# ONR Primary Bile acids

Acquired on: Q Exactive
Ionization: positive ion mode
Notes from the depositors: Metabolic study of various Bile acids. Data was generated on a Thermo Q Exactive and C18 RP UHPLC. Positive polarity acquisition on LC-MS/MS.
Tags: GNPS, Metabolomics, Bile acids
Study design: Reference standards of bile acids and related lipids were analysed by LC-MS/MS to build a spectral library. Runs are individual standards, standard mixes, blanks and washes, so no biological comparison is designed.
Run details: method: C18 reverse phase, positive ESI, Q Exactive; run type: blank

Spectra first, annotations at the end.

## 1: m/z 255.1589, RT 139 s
MAJOR, over 30% at m/z 195.1380 [C12H19O2+ (loss of C2H4O2)].
MODERATE, 10 to 30% at m/z 57.0703 [C4H9+ (loss of C10H14O4)],109.1013 [C8H13+ (loss of C6H10O4)],139.0753 [C8H11O2+ (loss of C6H12O2)],149.1326 [C11H17+ (loss of C3H6O4)],151.1483 [C11H19+ (loss of C3H4O4)].
MINOR, up to 10% at m/z 69.0702,83.0859,95.0857 [C7H11+ (loss of C7H12O4)],100.0756,107.0854,109.0648,111.0805,123.0805,123.1170,125.0963 [C8H13O+ (loss of C6H10O3)],135.0806 [C9H11O+ (loss of C5H12O3)],135.1169,137.0962 [C9H13O+ (loss of C5H10O3)],151.1123,153.0910,167.1431 [C11H19O+ (loss of C3H4O3)],175.1482,177.1271,191.1429 [C13H19O+ (loss of CH2O2 + H2O)],193.1591 [C13H21O+ (loss of CH2O3)],196.1413,199.0964,237.1486,255.1589 [precursor].
## 2: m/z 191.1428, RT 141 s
MAJOR, over 30% at m/z 57.0703 [C4H9+ (loss of C9H10O)],191.1430 [precursor].
MODERATE, 10 to 30% at m/z 107.0854 [C8H11+ (loss of C5H8O)],121.1010 [C9H13+ (loss of C4H6O)],135.0803 [C9H11O+ (loss of C4H8)],145.1011 [C11H13+ (loss of C2H6O)],158.1090 [C12H14+•],163.1480 [C12H19+ (loss of CO)],167.9514,173.1326 [C13H17+ (loss of H2O)].
MINOR, up to 10% at m/z 59.9503,66.9906,69.0703 [C5H9+ (loss of C8H10O)],79.0547 [C6H7+ (loss of C7H12O)],83.0856 [C6H11+ (loss of C7H8O)],93.0695 [C7H9+ (loss of C6H10O)],104.9349,105.0699 [C8H9+ (loss of C5H10O)],105.9628,109.0650 [C7H9O+ (loss of C6H10)],109.1018 [C8H13+ (loss of C5H6O)],117.8396,119.0854 [C9H11+ (loss of C4H8O)],131.0854 [C10H11+ (loss of C3H8O)],133.0649 [C9H9O+ (loss of C4H10)],133.1010 [C10H13+ (loss of C3H6O)],135.1163 [C10H15+ (loss of C3H4O)],149.1324 [C11H17+ (loss of C2H2O)],150.9361,168.9461,172.9483.
## 3: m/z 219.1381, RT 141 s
MAJOR, over 30% at m/z 109.0648 [C7H9O+ (loss of C7H10O)],191.1427 [C13H19O+ (loss of CO)],219.1381 [precursor].
MODERATE, 10 to 30% at m/z 57.0703 [C4H9+ (loss of C10H10O2)],83.0494 [C5H7O+ (loss of C9H12O)],135.0806 [C9H11O+ (loss of C5H8O)],163.0750 [C10H11O2+ (loss of C4H8)],173.1331 [C13H17+ (loss of CH2O2)],201.1273 [C14H17O+ (loss of H2O)].
MINOR, up to 10% at m/z 73.0308,81.9950,83.0856 [C6H11+ (loss of C8H8O2)],95.0494 [C6H7O+ (loss of C8H12O)],107.0855 [C8H11+ (loss of C6H8O2)],111.0803 [C7H11O+ (loss of C7H8O)],131.0860 [C10H11+ (loss of C4H8O2)],133.1007 [C10H13+ (loss of C4H6O2)],136.9637,154.9740,158.1092,159.1174 [C12H15+ (loss of C2H4O2)],161.0966 [C11H13O+ (loss of C3H6O)],164.2068,186.1043.
## 4: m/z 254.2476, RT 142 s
MAJOR, over 30% at m/z 195.1378,212.2374 [C14H30N+ (loss of C2H2O)],254.2474 [precursor].
MODERATE, 10 to 30% at m/z 60.0448 [C2H6NO+ (loss of C14H26)],69.0702 [C5H9+ (loss of C11H23NO)],83.0856 [C6H11+ (loss of C10H21NO)],97.1012 [C7H13+ (loss of C9H19NO)].
MINOR, up to 10% at m/z 53.9240,54.9567,55.0548 [C4H7+ (loss of C12H25NO)],57.0704 [C4H9+ (loss of C12H23NO)],75.9186,111.1170 [C8H15+ (loss of C8H17NO)],149.1325,209.1165,212.8750,217.1562,237.1111.
## 5: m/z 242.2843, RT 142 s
MAJOR, over 30% at m/z 242.2838 [precursor].
MODERATE, 10 to 30% at m/z 57.0704 [C4H9+ (loss of C12H27N)],71.0861 [C5H11+ (loss of C11H25N)],226.0813.
MINOR, up to 10% at m/z 62.0567,130.1593 [C8H20N+ (loss of C8H16)].

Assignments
1 (255.1589): The ion is C14H23O4+.
2 (191.1428): The ion is C13H19O+. Confidence 1.00.
3 (219.1381): The ion is C14H19O2+.
4 (254.2476): The ion is C16H32NO+.
Possible structures (probability): N-[(Z)-tetradec-9-enyl]acetamide, CCCCC=CCCCCCCCCNC(C)=O as [M+H]+ 9% | N-(3-hydroxytetradecan-2-yl)acetamide, CCCCCCCCCCCC(O)C(C)NC(C)=O as [M+H-H2O]+ 9% | none of these 82%
5 (242.2843): The ion is C16H36N+. Likely class: Organonitrogen compounds.
